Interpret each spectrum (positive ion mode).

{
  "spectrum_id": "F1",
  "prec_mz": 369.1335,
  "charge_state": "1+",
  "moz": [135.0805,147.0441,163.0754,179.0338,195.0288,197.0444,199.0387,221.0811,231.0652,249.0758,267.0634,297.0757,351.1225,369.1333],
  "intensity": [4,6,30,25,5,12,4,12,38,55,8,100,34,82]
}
The ion is C21H21O6+. Confidence 1.00. It comes off at 2.6 min.
Peak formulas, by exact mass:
  369.1333 C21H21O6+ (precursor)
  351.1225 C21H19O5+ (loss of H2O)
  297.0757 C17H13O5+ (loss of C4H8O)
  249.0758 C13H13O5+
  231.0652 C13H11O4+
  221.0811 C12H13O4+
  199.0387 C12H7O3+
  197.0444 C9H9O5+
  195.0288 C9H7O5+
  179.0338 C9H7O4+
  163.0754 C10H11O2+
  147.0441 C9H7O2+
  135.0805 C9H11O+

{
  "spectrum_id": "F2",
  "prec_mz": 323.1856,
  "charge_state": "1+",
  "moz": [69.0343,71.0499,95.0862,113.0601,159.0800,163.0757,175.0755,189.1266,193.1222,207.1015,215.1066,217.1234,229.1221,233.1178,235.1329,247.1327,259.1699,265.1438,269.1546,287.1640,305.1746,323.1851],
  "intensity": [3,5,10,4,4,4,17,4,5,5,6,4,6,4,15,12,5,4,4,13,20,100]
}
C18H27O5+; most likely C18H26O5 as [M+H]+. No structure assigned. Confidence 0.84. It comes off at 2.6 min.
Peak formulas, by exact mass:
  323.1851 C18H27O5+ (precursor)
  305.1746 C18H25O4+ (loss of H2O)
  287.1640 C18H23O3+ (loss of 2 H2O)
  269.1546 C18H21O2+ (loss of 3 H2O)
  265.1438 C15H21O4+ (loss of C3H6O)
  259.1699 C17H23O2+ (loss of CH2O2 + H2O)
  247.1327 C15H19O3+ (loss of C3H8O2)
  235.1329 C14H19O3+ (loss of C4H8O2)
  233.1178 C14H17O3+ (loss of C4H10O2)
  229.1221 C15H17O2+ (loss of C3H10O3)
  217.1234 C14H17O2+
  207.1015 C12H15O3+
  193.1222 C12H17O2+
  175.0755 C11H11O2+
  163.0757 C10H11O2+
  159.0800 C11H11O+
  113.0601 C6H9O2+
  95.0862 C7H11+
  71.0499 C4H7O+
  69.0343 C4H5O+

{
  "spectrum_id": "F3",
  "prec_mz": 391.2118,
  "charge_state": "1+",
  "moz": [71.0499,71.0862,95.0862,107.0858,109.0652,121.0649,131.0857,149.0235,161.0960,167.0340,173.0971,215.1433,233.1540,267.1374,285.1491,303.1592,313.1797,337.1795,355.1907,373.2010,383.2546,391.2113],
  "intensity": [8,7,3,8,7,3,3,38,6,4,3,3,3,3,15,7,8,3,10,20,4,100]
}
The ion is C22H31O6+. Confidence 0.99. It comes off at 2.6 min.
Peak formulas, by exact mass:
  391.2113 C22H31O6+ (precursor)
  373.2010 C22H29O5+ (loss of H2O)
  355.1907 C22H27O4+ (loss of 2 H2O)
  337.1795 C22H25O3+ (loss of 3 H2O)
  313.1797 C20H25O3+ (loss of C2H6O3)
  303.1592 C18H23O4+ (loss of C4H8O2)
  285.1491 C18H21O3+
  233.1540 C15H21O2+
  215.1433 C15H19O+
  173.0971 C12H13O+
  167.0340 C8H7O4+
  161.0960 C11H13O+
  149.0235 C8H5O3+
  131.0857 C10H11+
  121.0649 C8H9O+
  109.0652 C7H9O+
  107.0858 C8H11+
  95.0862 C7H11+
  71.0862 C5H11+
  71.0499 C4H7O+

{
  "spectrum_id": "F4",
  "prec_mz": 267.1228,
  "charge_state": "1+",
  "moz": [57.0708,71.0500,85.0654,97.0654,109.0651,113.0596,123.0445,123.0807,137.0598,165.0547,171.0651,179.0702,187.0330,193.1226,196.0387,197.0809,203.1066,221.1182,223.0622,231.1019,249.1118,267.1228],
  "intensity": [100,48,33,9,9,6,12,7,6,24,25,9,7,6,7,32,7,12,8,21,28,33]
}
The ion is C14H19O5+. Confidence 0.99. It comes off at 2.7 min.
Peak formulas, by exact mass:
  267.1228 C14H19O5+ (precursor)
  249.1118 C14H17O4+ (loss of H2O)
  231.1019 C14H15O3+ (loss of 2 H2O)
  221.1182 C13H17O3+ (loss of CH2O2)
  203.1066 C13H15O2+ (loss of CH2O2 + H2O)
  197.0809 C10H13O4+ (loss of C4H6O)
  193.1226 C12H17O2+ (loss of C2H2O3)
  179.0702 C10H11O3+ (loss of C4H8O2)
  171.0651 C8H11O4+ (loss of C6H8O)
  165.0547 C9H9O3+
  137.0598 C8H9O2+
  123.0807 C8H11O+
  123.0445 C7H7O2+
  113.0596 C6H9O2+
  109.0651 C7H9O+
  97.0654 C6H9O+
  85.0654 C5H9O+
  71.0500 C4H7O+
  57.0708 C4H9+

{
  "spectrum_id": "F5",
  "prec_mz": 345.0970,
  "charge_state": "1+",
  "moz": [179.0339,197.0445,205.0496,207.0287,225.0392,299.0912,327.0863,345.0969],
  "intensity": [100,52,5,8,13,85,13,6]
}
The ion is C18H17O7+. Confidence 0.99. It comes off at 2.7 min.
Peak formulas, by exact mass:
  345.0969 C18H17O7+ (precursor)
  327.0863 C18H15O6+ (loss of H2O)
  299.0912 C17H15O5+ (loss of CH2O2)
  225.0392 C10H9O6+
  207.0287 C10H7O5+
  205.0496 C11H9O4+
  197.0445 C9H9O5+
  179.0339 C9H7O4+

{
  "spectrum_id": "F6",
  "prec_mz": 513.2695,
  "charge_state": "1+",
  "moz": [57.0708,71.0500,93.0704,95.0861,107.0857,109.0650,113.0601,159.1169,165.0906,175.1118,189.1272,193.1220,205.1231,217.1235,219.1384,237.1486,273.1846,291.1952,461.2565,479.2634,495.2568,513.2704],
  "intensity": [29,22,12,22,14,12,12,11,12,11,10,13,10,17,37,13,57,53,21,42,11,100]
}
Best ion formula, uncertain: C26H41O10+. Confidence 0.78. It comes off at 2.7 min.
Peak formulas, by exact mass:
  513.2704 C26H41O10+ (precursor)
  291.1952 C18H27O3+
  273.1846 C18H25O2+
  237.1486 C14H21O3+
  219.1384 C14H19O2+
  217.1235 C14H17O2+
  205.1231 C13H17O2+
  193.1220 C12H17O2+
  189.1272 C13H17O+
  175.1118 C12H15O+
  165.0906 C10H13O2+
  159.1169 C12H15+
  113.0601 C6H9O2+
  109.0650 C7H9O+
  107.0857 C8H11+
  95.0861 C7H11+
  93.0704 C7H9+
  71.0500 C4H7O+
  57.0708 C4H9+

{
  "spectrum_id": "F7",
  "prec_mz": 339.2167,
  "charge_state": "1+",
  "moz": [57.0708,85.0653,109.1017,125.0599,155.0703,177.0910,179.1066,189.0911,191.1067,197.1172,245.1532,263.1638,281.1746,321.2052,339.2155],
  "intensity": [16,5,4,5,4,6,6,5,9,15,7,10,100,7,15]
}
The ion is C19H31O5+. Confidence 0.98. It comes off at 2.7 min.
Peak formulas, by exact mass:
  339.2155 C19H31O5+ (precursor)
  321.2052 C19H29O4+ (loss of H2O)
  281.1746 C16H25O4+ (loss of C3H6O)
  263.1638 C16H23O3+ (loss of C3H8O2)
  245.1532 C16H21O2+ (loss of C3H10O3)
  197.1172 C11H17O3+
  191.1067 C12H15O2+
  179.1066 C11H15O2+
  177.0910 C11H13O2+
  155.0703 C8H11O3+
  125.0599 C7H9O2+
  109.1017 C8H13+
  85.0653 C5H9O+
  57.0708 C4H9+

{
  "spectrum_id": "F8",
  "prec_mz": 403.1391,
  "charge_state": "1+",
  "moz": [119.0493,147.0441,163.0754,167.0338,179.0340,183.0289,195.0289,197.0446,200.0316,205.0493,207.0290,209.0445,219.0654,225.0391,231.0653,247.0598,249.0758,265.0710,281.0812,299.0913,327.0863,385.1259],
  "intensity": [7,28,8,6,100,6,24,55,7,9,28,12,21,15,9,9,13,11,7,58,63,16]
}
C21H23O8+; most likely C21H22O8 as [M+H]+. No structure assigned. Confidence 0.87. It comes off at 2.8 min.
Peak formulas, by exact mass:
  327.0863 C18H15O6+ (loss of C3H8O2)
  299.0913 C17H15O5+
  281.0812 C17H13O4+
  265.0710 C13H13O6+
  249.0758 C13H13O5+
  247.0598 C13H11O5+
  231.0653 C13H11O4+
  225.0391 C10H9O6+
  219.0654 C12H11O4+
  209.0445 C10H9O5+
  207.0290 C10H7O5+
  205.0493 C11H9O4+
  197.0446 C9H9O5+
  195.0289 C9H7O5+
  183.0289 C8H7O5+
  179.0340 C9H7O4+
  167.0338 C8H7O4+
  163.0754 C10H11O2+
  147.0441 C9H7O2+
  119.0493 C8H7O+

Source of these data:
Source: Mallotus paniculatus
Mass spectrometer: Q Exactive
Study design: A toy ecometabolomics dataset of leaf extracts from many tropical plant species, each species sampled once or twice. It was built for a workshop on synthesising plant metabolomics with biodiversity and ecology. There is no treatment contrast.
Sample: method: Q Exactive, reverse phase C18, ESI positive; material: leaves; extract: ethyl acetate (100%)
Dataset: sdiv ecometabolomics toydataset
